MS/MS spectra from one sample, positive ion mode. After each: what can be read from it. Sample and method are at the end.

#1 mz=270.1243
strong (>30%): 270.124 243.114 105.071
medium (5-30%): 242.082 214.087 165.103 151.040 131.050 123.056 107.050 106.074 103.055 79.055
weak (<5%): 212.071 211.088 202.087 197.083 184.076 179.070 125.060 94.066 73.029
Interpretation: Composition C15H16N3O2+; not identified further. Estimated probability 0.99. Retention time: 5.6 min.
Fragment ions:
79.055: C6H7+
103.055: C8H7+
105.071: C8H9+
107.050: C7H7O+
123.056: C6H7N2O+
125.060: C7H9O2+
131.050: C9H7O+
165.103: C9H13N2O+
202.087: C12H12NO2+ (loss of C3H4N2)
214.087: C13H12NO2+ (loss of C2H4N2)
243.114: C14H15N2O2+ (loss of HCN)
270.124: precursor

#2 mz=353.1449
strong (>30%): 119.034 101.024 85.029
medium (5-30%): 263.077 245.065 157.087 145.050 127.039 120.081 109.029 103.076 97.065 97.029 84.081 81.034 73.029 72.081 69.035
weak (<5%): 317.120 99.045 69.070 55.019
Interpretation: C14H25O10+; most likely C14H24O10 as [M+H]+. No structure assigned. Estimated probability 0.98. Retention time: 5.2 min.
Fragment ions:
69.035: C4H5O+
73.029: C3H5O2+
81.034: C5H5O+
85.029: C4H5O2+
97.029: C5H5O2+
97.065: C6H9O+
101.024: C4H5O3+
103.076: C5H11O2+
109.029: C6H5O2+
119.034: C4H7O4+
127.039: C6H7O3+
145.050: C6H9O4+
157.087: C8H13O3+
263.077: C10H15O8+ (loss of C4H10O2)

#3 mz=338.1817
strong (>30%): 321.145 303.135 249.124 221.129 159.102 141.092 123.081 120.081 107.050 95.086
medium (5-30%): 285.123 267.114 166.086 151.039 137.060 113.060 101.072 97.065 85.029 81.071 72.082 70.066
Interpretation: Composition C14H28NO8+; not identified further. Estimated probability 0.98. Retention time: 5.4 min.
Fragment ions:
81.071: C6H9+
85.029: C4H5O2+
95.086: C7H11+
97.065: C6H9O+
107.050: C7H7O+
113.060: C6H9O2+
123.081: C8H11O+
137.060: C8H9O2+
141.092: C8H13O2+
151.039: C8H7O3+
159.102: C8H15O3+
166.086: C9H12NO2+

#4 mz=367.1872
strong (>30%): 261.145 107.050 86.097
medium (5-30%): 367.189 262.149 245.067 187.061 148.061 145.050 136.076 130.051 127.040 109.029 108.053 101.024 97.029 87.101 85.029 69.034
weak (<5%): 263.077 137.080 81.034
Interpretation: C18H27N2O6+; most likely C18H26N2O6 as [M+H]+. No structure assigned. Likely class: Carboxylic acids and derivatives. Estimated probability 0.94. Retention time: 5.7 min.
Fragment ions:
69.034: C4H5O+
81.034: C5H5O+
85.029: C4H5O2+
86.097: C5H12N+
97.029: C5H5O2+
101.024: C4H5O3+
107.050: C7H7O+
109.029: C6H5O2+
127.040: C6H7O3+
130.051: C5H8NO3+
136.076: C8H10NO+
145.050: C6H9O4+
148.061: C5H10NO4+
187.061: C8H11O5+
261.145: C11H21N2O5+
367.189: precursor

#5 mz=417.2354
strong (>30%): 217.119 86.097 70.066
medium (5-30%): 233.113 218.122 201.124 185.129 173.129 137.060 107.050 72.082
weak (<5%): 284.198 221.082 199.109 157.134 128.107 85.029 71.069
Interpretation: C18H33N4O7+; most likely C18H32N4O7 as [M+H]+. No structure assigned. Estimated probability 0.97. Retention time: 5.7 min.
Chance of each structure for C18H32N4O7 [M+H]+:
0.15 CC(C)C(N)C(=O)NC(C(=O)N1CCCC1C(=O)NC(C(=O)O)C(C)O)C(C)O (in silico)
0.85 not listed
Fragment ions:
70.066: C4H8N+
72.082: C4H10N+
86.097: C5H12N+
107.050: C7H7O+
137.060: C8H9O2+
157.134: C8H17N2O+
173.129: C8H17N2O2+
185.129: C9H17N2O2+
199.109: C9H15N2O3+
201.124: C9H17N2O3+
217.119: C9H17N2O4+

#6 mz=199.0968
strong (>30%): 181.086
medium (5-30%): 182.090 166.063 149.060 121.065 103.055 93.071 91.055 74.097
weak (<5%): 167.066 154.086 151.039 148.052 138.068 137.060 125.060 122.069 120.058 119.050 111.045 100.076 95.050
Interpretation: Composition C10H15O4+; not identified further. Likely class: Phenols. Possibly formed in the source. Estimated probability 1.00. Retention time: 5.5 min.
Fragment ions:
91.055: C7H7+
93.071: C7H9+
103.055: C8H7+ (loss of C2H8O4)
121.065: C8H9O+ (loss of C2H6O3)
149.060: C9H9O2+ (loss of CH6O2)
166.063: C9H10O3+•
181.086: C10H13O3+ (loss of H2O)

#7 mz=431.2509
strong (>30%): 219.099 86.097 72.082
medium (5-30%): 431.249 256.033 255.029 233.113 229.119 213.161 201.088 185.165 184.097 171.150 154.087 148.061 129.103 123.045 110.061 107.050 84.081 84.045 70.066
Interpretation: C19H35N4O7+; most likely C19H34N4O7 as [M+H]+. No structure assigned. Estimated probability 0.93. Retention time: 5.2 min.
Fragment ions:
70.066: C4H8N+
72.082: C4H10N+
84.045: C4H6NO+
84.081: C5H10N+
86.097: C5H12N+
107.050: C7H7O+
110.061: C6H8NO+
123.045: C7H7O2+
129.103: C6H13N2O+
148.061: C5H10NO4+
154.087: C8H12NO2+
171.150: C9H19N2O+
185.165: C10H21N2O+
201.088: C8H13N2O4+
213.161: C11H21N2O2+
219.099: C8H15N2O5+
229.119: C10H17N2O4+
431.249: precursor

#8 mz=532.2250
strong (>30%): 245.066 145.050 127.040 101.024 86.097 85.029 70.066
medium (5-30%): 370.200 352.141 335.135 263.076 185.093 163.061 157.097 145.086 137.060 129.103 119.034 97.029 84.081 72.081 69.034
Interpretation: Composition C20H38NO15+; not identified further. Estimated probability 0.97. Retention time: 5.7 min.
Fragment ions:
69.034: C4H5O+
85.029: C4H5O2+
97.029: C5H5O2+
101.024: C4H5O3+
119.034: C4H7O4+
127.040: C6H7O3+
137.060: C8H9O2+
145.050: C6H9O4+
145.086: C7H13O3+
163.061: C6H11O5+
335.135: C14H23O9+
352.141: C17H22NO7+

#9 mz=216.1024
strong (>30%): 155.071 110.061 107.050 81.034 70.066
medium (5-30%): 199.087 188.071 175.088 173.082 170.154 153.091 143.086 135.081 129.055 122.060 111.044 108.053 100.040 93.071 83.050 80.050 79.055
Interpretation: C13H14NO2+; most likely C13H13NO2 as [M+H]+. No structure assigned. Estimated probability 0.97. Retention time: 5.6 min.
Fragment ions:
70.066: C4H8N+
79.055: C6H7+
80.050: C5H6N+
81.034: C5H5O+
83.050: C5H7O+
93.071: C7H9+
100.040: C4H6NO2+
107.050: C7H7O+
110.061: C6H8NO+
111.044: C6H7O2+
122.060: C7H8NO+ (loss of C6H6O)
135.081: C9H11O+ (loss of C4H3NO)
143.086: C11H11+ (loss of C2H3NO2)
188.071: C11H10NO2+ (loss of C2H4)

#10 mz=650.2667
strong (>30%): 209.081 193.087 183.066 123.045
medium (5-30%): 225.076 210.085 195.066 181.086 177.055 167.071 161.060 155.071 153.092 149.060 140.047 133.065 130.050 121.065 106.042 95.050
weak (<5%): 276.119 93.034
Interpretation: C28H44NO16+; most likely C28H40O16 as [M+NH4]+. No structure assigned. Estimated probability 0.99. Retention time: 5.3 min.
Fragment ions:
93.034: C6H5O+
95.050: C6H7O+
121.065: C8H9O+
123.045: C7H7O2+
133.065: C9H9O+
140.047: C7H8O3+•
149.060: C9H9O2+
153.092: C9H13O2+
155.071: C8H11O3+
161.060: C10H9O2+
167.071: C9H11O3+
177.055: C10H9O3+
181.086: C10H13O3+
183.066: C9H11O4+
193.087: C11H13O3+
195.066: C10H11O4+
209.081: C11H13O4+
225.076: C11H13O5+

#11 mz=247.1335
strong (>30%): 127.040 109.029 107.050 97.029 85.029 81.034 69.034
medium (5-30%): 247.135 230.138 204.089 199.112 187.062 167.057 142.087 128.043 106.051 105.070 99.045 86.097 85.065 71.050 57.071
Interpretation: The ion is best explained as C15H19O3+. Retention time: 5.8 min.
Fragment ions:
57.071: C4H9+
69.034: C4H5O+
71.050: C4H7O+
81.034: C5H5O+
85.029: C4H5O2+
85.065: C5H9O+
97.029: C5H5O2+
99.045: C5H7O2+
105.070: C8H9+
107.050: C7H7O+
109.029: C6H5O2+
127.040: C6H7O3+
199.112: C14H15O+ (loss of CH4O2)
247.135: precursor

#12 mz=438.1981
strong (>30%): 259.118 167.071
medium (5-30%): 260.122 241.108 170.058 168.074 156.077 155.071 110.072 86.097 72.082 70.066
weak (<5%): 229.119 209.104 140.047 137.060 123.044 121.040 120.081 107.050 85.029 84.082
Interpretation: C18H32NO11+; most likely C18H28O11 as [M+NH4]+. No structure assigned. Estimated probability 0.98. Retention time: 5.7 min.
Chance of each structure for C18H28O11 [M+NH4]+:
0.12 COc1cc(CO)cc(OC)c1OC(CO)COC1OC(CO)C(O)C(O)C1O (in silico)
0.88 not listed
Fragment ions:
85.029: C4H5O2+
155.071: C8H11O3+
167.071: C9H11O3+
170.058: C8H10O4+•
241.108: C12H17O5+
259.118: C12H19O6+

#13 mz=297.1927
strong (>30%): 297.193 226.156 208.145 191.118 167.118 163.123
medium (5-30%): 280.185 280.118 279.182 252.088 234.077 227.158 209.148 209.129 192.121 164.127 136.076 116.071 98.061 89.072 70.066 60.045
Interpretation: C14H25N4O3+; most likely C14H24N4O3 as [M+H]+. No structure assigned. Estimated probability 0.75. Retention time: 5.5 min.
Fragment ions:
60.045: C2H6NO+
70.066: C4H8N+
89.072: C3H9N2O+
98.061: C5H8NO+
116.071: C5H10NO2+
136.076: C8H10NO+
163.123: C10H15N2+
167.118: C9H15N2O+
191.118: C11H15N2O+
208.145: C11H18N3O+ (loss of C3H7NO2)
209.129: C11H17N2O2+ (loss of C3H8N2O)
226.156: C11H20N3O2+ (loss of C3H5NO)
279.182: C14H23N4O2+ (loss of H2O)
297.193: precursor

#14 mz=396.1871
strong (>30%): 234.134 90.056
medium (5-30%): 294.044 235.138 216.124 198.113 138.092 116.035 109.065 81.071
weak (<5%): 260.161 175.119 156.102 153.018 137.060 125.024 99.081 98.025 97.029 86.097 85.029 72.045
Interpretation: C16H30NO10+; most likely C16H29NO10 as [M+H]+. No structure assigned. Estimated probability 0.97. Retention time: 5.5 min.
Fragment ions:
72.045: C3H6NO+
81.071: C6H9+
85.029: C4H5O2+
86.097: C5H12N+
90.056: C3H8NO2+
97.029: C5H5O2+
98.025: C4H4NO2+
109.065: C7H9O+
116.035: C4H6NO3+
125.024: C6H5O3+
137.060: C8H9O2+
138.092: C8H12NO+
198.113: C10H16NO3+
216.124: C10H18NO4+
234.134: C10H20NO5+

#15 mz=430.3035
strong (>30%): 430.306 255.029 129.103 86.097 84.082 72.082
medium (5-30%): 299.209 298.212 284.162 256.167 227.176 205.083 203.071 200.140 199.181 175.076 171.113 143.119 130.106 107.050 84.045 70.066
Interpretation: C20H40N5O5+; most likely C20H39N5O5 as [M+H]+. No structure assigned. Estimated probability 0.93. Retention time: 5.4 min.
Fragment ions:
70.066: C4H8N+
72.082: C4H10N+
84.045: C4H6NO+
84.082: C5H10N+
86.097: C5H12N+
107.050: C7H7O+
129.103: C6H13N2O+
143.119: C7H15N2O+
171.113: C8H15N2O2+
175.076: C11H11O2+
199.181: C11H23N2O+
200.140: C9H18N3O2+
203.071: C12H11O3+
205.083: C7H13N2O5+
227.176: C12H23N2O2+
256.167: C12H22N3O3+
284.162: C13H22N3O4+
299.209: C14H27N4O3+
430.306: precursor

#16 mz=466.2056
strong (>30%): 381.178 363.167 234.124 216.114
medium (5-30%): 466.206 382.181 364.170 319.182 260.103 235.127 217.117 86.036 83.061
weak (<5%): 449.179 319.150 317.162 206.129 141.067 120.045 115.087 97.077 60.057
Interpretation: Unknown. Retention time: 5.8 min.

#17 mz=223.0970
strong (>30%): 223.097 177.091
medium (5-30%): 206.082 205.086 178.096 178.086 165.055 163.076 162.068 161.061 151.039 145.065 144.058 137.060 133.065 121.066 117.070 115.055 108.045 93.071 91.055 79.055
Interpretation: C12H15O4+; most likely C12H14O4 as [M+H]+. No structure assigned. Estimated probability 0.94. Retention time: 5.6 min.
Fragment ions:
79.055: C6H7+
91.055: C7H7+
93.071: C7H9+
115.055: C9H7+
117.070: C9H9+
121.066: C8H9O+
133.065: C9H9O+ (loss of C3H6O3)
137.060: C8H9O2+ (loss of C4H6O2)
145.065: C10H9O+ (loss of C2H6O3)
151.039: C8H7O3+ (loss of C4H8O)
161.061: C10H9O2+ (loss of C2H6O2)
163.076: C10H11O2+ (loss of C2H4O2)
165.055: C9H9O3+ (loss of C3H6O)
177.091: C11H13O2+ (loss of CH2O2)
205.086: C12H13O3+ (loss of H2O)
223.097: precursor

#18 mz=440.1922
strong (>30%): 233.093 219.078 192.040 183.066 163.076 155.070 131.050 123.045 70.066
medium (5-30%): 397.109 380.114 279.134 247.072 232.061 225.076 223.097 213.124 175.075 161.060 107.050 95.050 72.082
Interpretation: Composition C21H30NO9+; not identified further. Estimated probability 0.99. Retention time: 5.3 min.
Fragment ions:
95.050: C6H7O+
107.050: C7H7O+
123.045: C7H7O2+
131.050: C9H7O+
155.070: C8H11O3+
161.060: C10H9O2+
163.076: C10H11O2+
175.075: C11H11O2+
183.066: C9H11O4+
223.097: C12H15O4+
225.076: C11H13O5+
232.061: C12H10NO4+

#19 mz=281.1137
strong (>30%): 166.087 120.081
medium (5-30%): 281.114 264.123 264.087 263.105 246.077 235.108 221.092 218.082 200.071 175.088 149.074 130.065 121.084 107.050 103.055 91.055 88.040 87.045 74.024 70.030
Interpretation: [M+H]+ of C13H16N2O5. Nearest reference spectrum Asp-Phe, NC(CC(=O)O)C(=O)NC(Cc1ccccc1)C(=O)O; the fit is partial, so an isomer is as likely. Retention time: 5.2 min.
Fragment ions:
70.030: C3H4NO+
88.040: C3H6NO2+
91.055: C7H7+
103.055: C8H7+
107.050: C7H7O+
120.081: C8H10N+
130.065: C9H8N+
166.087: C9H12NO2+
175.088: C10H11N2O+
200.071: C12H10NO2+ (loss of CH7NO3)
218.082: C12H12NO3+ (loss of CH5NO2)
221.092: C11H13N2O3+ (loss of C2H4O2)
235.108: C12H15N2O3+ (loss of CH2O2)
246.077: C13H12NO4+ (loss of H2O + NH3)
281.114: precursor

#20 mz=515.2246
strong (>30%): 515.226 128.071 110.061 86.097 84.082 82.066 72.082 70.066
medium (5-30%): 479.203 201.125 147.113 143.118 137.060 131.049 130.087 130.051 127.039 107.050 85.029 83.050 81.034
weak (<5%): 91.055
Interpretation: Precursor ion composition C23H35N2O11+; no structure assigned. Retention time: 5.8 min.
Fragment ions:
70.066: C4H8N+
72.082: C4H10N+
81.034: C5H5O+
82.066: C5H8N+
83.050: C5H7O+
84.082: C5H10N+
85.029: C4H5O2+
86.097: C5H12N+
91.055: C7H7+
107.050: C7H7O+
110.061: C6H8NO+
127.039: C6H7O3+
128.071: C6H10NO2+
130.051: C5H8NO3+
130.087: C6H12NO2+
131.049: C9H7O+
137.060: C8H9O2+
143.118: C7H15N2O+
147.113: C6H15N2O2+
201.125: C9H17N2O3+
515.226: precursor

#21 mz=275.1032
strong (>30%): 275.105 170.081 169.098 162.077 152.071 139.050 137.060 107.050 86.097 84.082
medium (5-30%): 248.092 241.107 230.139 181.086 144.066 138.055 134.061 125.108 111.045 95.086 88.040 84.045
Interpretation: C14H15N2O4+; most likely C14H14N2O4 as [M+H]+. No structure assigned. Estimated probability 0.87. Retention time: 5.8 min.
Fragment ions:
84.045: C4H6NO+
84.082: C5H10N+
88.040: C3H6NO2+
95.086: C7H11+
107.050: C7H7O+
111.045: C6H7O2+
134.061: C8H8NO+
137.060: C8H9O2+
138.055: C7H8NO2+
139.050: C6H7N2O2+
144.066: C6H10NO3+
152.071: C8H10NO2+
170.081: C8H12NO3+
181.086: C10H13O3+ (loss of C4H2N2O)
275.105: precursor

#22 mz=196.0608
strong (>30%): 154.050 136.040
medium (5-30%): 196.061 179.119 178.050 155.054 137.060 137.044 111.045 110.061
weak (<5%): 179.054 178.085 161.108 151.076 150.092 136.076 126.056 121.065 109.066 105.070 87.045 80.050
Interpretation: C9H10NO4+; most likely C9H9NO4 as [M+H]+. No structure assigned. Estimated probability 1.00. Retention time: 5.5 min.
Chance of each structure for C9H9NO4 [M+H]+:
0.16 3-Acetamido-4-hydroxybenzoic acid, CC(=O)Nc1cc(C(=O)O)ccc1O
0.04 4-acetamido-3-hydroxybenzoic acid, CC(=O)Nc1ccc(C(=O)O)cc1O
0.80 not listed
Fragment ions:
80.050: C5H6N+
110.061: C6H8NO+ (loss of C3H2O3)
111.045: C6H7O2+ (loss of C3H3NO2)
136.040: C7H6NO2+ (loss of C2H4O2)
137.060: C8H9O2+ (loss of CHNO2)
154.050: C7H8NO3+ (loss of C2H2O)
178.050: C9H8NO3+ (loss of H2O)
196.061: precursor

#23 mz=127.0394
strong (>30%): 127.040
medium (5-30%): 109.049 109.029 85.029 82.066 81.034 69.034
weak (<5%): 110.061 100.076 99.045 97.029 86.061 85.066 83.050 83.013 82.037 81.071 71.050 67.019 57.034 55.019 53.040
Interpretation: Composition C6H7O3+; not identified further. Estimated probability 0.98. Retention time: 5.2 min.
Fragment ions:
53.040: C4H5+ (loss of C2H2O3)
55.019: C3H3O+ (loss of C3H4O2)
57.034: C3H5O+ (loss of C3H2O2)
67.019: C4H3O+ (loss of C2H4O2)
69.034: C4H5O+ (loss of C2H2O2)
71.050: C4H7O+ (loss of C2O2)
81.034: C5H5O+ (loss of CH2O2)
83.013: C4H3O2+ (loss of C2H4O)
83.050: C5H7O+ (loss of CO2)
85.029: C4H5O2+ (loss of C2H2O)
97.029: C5H5O2+ (loss of CH2O)
99.045: C5H7O2+ (loss of CO)
109.029: C6H5O2+ (loss of H2O)
127.040: precursor

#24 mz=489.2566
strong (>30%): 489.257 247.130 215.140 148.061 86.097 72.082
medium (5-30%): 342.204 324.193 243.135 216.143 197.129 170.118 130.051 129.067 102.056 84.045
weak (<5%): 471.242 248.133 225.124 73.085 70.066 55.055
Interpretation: C21H37N4O9+; most likely C21H36N4O9 as [M+H]+. No structure assigned. Estimated probability 0.99. Retention time: 5.8 min.
Chance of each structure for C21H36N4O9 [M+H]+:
0.06 CC(C)CC(NC(=O)C(N)CCC(=O)O)C(=O)NC(C(=O)NC(CCC(=O)O)C(=O)O)C(C)C (in silico)
0.04 CCC(C)C(NC(=O)C(N)CCC(=O)O)C(=O)NC(C(=O)NC(CCC(=O)O)C(=O)O)C(C)C (in silico)
0.90 not listed
Fragment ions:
72.082: C4H10N+
84.045: C4H6NO+
86.097: C5H12N+
102.056: C4H8NO2+
129.067: C5H9N2O2+
130.051: C5H8NO3+
148.061: C5H10NO4+
170.118: C9H16NO2+
197.129: C10H17N2O2+
215.140: C10H19N2O3+
243.135: C11H19N2O4+
247.130: C10H19N2O5+
324.193: C16H26N3O4+
342.204: C16H28N3O5+
489.257: precursor

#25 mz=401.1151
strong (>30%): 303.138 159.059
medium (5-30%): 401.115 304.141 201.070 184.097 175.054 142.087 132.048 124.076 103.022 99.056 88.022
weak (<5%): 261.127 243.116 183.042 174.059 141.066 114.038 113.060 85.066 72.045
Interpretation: C13H26N2O8PS+; most likely C13H25N2O8PS as [M+H]+. No structure assigned. Estimated probability 0.99. Retention time: 5.4 min.
Chance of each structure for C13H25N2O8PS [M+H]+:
0.61 S-acetylphosphopantotheine, CC(=O)SCCNC(=O)CCNC(=O)C(O)C(C)(C)COP(=O)(O)O
0.39 not listed
Fragment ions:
72.045: C3H6NO+
88.022: C3H6NS+
99.056: C4H7N2O+
103.022: C4H7OS+
114.038: C5H8NS+
124.076: C7H10NO+
132.048: C5H10NOS+
142.087: C7H12NO2+
159.059: C6H11N2OS+
174.059: C7H12NO2S+
184.097: C9H14NO3+
201.070: C8H13N2O2S+
303.138: C13H23N2O4S+ (loss of H3PO4)
401.115: precursor

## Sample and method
Organism or sample type: Cyrtopodium glutiniferum
Mass spectrometer: Q Exactive Plus
Preparation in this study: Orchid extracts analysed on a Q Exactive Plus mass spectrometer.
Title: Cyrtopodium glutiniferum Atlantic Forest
